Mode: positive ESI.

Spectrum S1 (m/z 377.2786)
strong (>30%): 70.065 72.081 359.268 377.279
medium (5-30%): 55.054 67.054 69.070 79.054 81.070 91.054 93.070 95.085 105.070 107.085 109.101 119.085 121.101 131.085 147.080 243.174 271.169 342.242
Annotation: C22H37N2O3+; most likely C22H36N2O3 as [M+H]+. No structure assigned. Confidence 0.75. Elutes at 2.6 min.
Fragment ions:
  55.054 C4H7+
  67.054 C5H7+
  69.070 C5H9+
  70.065 C4H8N+
  72.081 C4H10N+
  79.054 C6H7+
  81.070 C6H9+
  91.054 C7H7+
  93.070 C7H9+
  95.085 C7H11+
  105.070 C8H9+
  107.085 C8H11+
  109.101 C8H13+
  119.085 C9H11+
  121.101 C9H13+
  131.085 C10H11+
  147.080 C10H11O+
  243.174 C17H23O+
  342.242 C22H32NO2+
  359.268 C22H35N2O2+
  377.279 C22H37N2O3+ (precursor)

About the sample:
Species: Mus musculus
Acquired on: Q Exactive
Preparation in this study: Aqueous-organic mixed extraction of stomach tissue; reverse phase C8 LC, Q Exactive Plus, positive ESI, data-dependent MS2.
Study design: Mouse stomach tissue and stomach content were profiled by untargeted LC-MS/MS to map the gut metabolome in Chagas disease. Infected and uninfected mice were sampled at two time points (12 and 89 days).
Material: stomach tissue
Method: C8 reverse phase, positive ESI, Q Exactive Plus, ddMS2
Dataset: Mice GIMap Stomach Positive
Repository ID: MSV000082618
